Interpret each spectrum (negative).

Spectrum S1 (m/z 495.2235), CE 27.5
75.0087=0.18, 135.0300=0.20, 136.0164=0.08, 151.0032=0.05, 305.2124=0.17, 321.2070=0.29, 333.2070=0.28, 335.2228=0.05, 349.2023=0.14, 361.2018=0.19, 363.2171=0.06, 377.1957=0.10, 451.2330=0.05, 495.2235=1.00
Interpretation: Ion C25H35O10-, likely [M-H]- of C25H36O10; structure open. Estimated probability 0.77.
Annotated peaks: 75.0087 = C2H3O3-; 135.0300 = C4H7O5-; 136.0164 = C7H4O3-•; 305.2124 = C19H29O3-; 321.2070 = C19H29O4-; 333.2070 = C20H29O4-; 335.2228 = C20H31O4-; 349.2023 = C20H29O5-; 361.2018 = C21H29O5-; 363.2171 = C21H31O5-; 451.2330 = C24H35O8- (loss of CO2); 495.2235 = C25H35O10- precursor

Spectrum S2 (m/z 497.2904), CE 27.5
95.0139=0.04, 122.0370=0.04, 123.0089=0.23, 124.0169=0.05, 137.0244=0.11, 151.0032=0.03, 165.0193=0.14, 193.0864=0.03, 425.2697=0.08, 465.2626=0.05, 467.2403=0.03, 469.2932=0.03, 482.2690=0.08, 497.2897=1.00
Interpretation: The ion is C30H41O6-. Estimated probability 0.99.
Annotated peaks: 95.0139 = C5H3O2-; 122.0370 = C7H6O2-•; 124.0169 = C6H4O3-•; 137.0244 = C7H5O3-; 165.0193 = C8H5O4-; 193.0864 = C11H13O3-; 425.2697 = C27H37O4- (loss of C3H4O2); 482.2690 = C29H38O6-•; 497.2897 = C30H41O6- precursor

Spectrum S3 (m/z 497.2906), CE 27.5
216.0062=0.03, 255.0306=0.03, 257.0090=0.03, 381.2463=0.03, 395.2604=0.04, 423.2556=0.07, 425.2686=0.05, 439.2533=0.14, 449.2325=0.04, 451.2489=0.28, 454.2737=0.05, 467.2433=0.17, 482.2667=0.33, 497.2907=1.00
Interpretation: Ion formula probably C30H41O6-. Estimated probability 0.87.
Annotated peaks: 395.2604 = C26H35O3-; 423.2556 = C27H35O4- (loss of C3H6O2); 425.2686 = C27H37O4- (loss of C3H4O2); 449.2325 = C28H33O5- (loss of C2H8O); 451.2489 = C28H35O5- (loss of C2H6O); 454.2737 = C28H38O5-•; 467.2433 = C28H35O6- (loss of C2H6); 482.2667 = C29H38O6-•; 497.2907 = C30H41O6- precursor

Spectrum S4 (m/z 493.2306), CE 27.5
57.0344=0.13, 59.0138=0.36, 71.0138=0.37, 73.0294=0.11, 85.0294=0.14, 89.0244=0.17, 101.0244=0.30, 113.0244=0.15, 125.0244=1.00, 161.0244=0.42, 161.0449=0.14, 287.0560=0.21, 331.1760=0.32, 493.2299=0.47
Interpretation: The ion is C22H37O12-. Estimated probability 0.99.
Annotated peaks: 57.0344 = C3H5O-; 59.0138 = C2H3O2-; 71.0138 = C3H3O2-; 73.0294 = C3H5O2-; 85.0294 = C4H5O2-; 89.0244 = C3H5O3-; 101.0244 = C4H5O3-; 113.0244 = C5H5O3-; 125.0244 = C6H5O3-; 161.0244 = C9H5O3-; 161.0449 = C6H9O5-; 331.1760 = C16H27O7-; 493.2299 = C22H37O12- precursor

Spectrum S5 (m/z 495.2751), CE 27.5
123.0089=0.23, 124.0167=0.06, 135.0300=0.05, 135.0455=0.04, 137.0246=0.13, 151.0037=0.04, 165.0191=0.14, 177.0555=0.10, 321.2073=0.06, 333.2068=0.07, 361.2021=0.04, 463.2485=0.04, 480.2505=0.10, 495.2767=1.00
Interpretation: Ion C30H39O6-, likely [M-H]- of C30H40O6; structure open. Estimated probability 0.99.
Annotated peaks: 124.0167 = C6H4O3-•; 135.0300 = C4H7O5-; 135.0455 = C8H7O2-; 137.0246 = C7H5O3-; 165.0191 = C8H5O4-; 177.0555 = C10H9O3-; 321.2073 = C19H29O4-; 333.2068 = C20H29O4-; 361.2021 = C21H29O5-; 463.2485 = C29H35O5- (loss of CH4O); 480.2505 = C29H36O6-•; 495.2767 = C30H39O6- precursor
Candidates for C30H40O6 [M-H]-, with the chance of each: 0.05 COC1=CC(=O)C(O)=C(CCCCCCCC=CCC=CCCCCc2cc(O)c(C)c(O)c2)C1=O (in silico); 0.05 COc1cc(O)cc(CC(=O)CCCC=CCCCCCCCCC(=O)c2cc(O)cc(OC)c2)c1; 0.04 COC1=CC(=O)C(CCCCCCCC=CCCCCCCCc2ccc3c(c2)OCO3)=C(O)C1=O (in silico); 0.86 other

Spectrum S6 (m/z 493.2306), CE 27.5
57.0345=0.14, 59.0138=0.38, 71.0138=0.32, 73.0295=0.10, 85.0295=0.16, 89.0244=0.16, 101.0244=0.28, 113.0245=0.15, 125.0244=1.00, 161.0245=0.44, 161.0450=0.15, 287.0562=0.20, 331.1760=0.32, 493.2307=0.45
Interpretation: The ion is C22H37O12-. Estimated probability 0.99.
Annotated peaks: 57.0345 = C3H5O-; 59.0138 = C2H3O2-; 71.0138 = C3H3O2-; 73.0295 = C3H5O2-; 85.0295 = C4H5O2-; 89.0244 = C3H5O3-; 101.0244 = C4H5O3-; 113.0245 = C5H5O3-; 125.0244 = C6H5O3-; 161.0245 = C9H5O3-; 161.0450 = C6H9O5-; 331.1760 = C16H27O7-; 493.2307 = C22H37O12- precursor

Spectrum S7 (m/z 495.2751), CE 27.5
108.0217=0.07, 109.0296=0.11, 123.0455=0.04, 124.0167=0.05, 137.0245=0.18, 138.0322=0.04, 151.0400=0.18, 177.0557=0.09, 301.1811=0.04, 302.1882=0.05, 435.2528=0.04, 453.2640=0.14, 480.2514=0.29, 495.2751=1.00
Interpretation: The ion is C30H39O6-. Estimated probability 1.00.
Annotated peaks: 108.0217 = C6H4O2-•; 109.0296 = C6H5O2-; 123.0455 = C7H7O2-; 124.0167 = C6H4O3-•; 137.0245 = C7H5O3-; 138.0322 = C7H6O3-•; 151.0400 = C8H7O3-; 177.0557 = C10H9O3-; 301.1811 = C19H25O3-; 302.1882 = C19H26O3-•; 435.2528 = C28H35O4- (loss of C2H4O2); 453.2640 = C28H37O5- (loss of C2H2O); 480.2514 = C29H36O6-•; 495.2751 = C30H39O6- precursor

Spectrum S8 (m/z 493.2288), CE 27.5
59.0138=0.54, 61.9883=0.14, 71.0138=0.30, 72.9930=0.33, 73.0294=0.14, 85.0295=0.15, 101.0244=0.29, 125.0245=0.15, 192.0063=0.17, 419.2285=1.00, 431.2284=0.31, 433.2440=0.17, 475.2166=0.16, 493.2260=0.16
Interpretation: The ion is C22H37O12-. Estimated probability 0.99.
Annotated peaks: 59.0138 = C2H3O2-; 71.0138 = C3H3O2-; 72.9930 = C2HO3-; 73.0294 = C3H5O2-; 85.0295 = C4H5O2-; 101.0244 = C4H5O3-; 125.0245 = C6H5O3-; 419.2285 = C20H35O9- (loss of C2H2O3); 431.2284 = C21H35O9- (loss of CH2O3); 493.2260 = C22H37O12- precursor

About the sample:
Organism listed for the study: Ardisia japonica
Mass spectrometer: Q Exactive
Title: Reference metabolome of Ardisia japonica, several tissues, redundant spectra removed
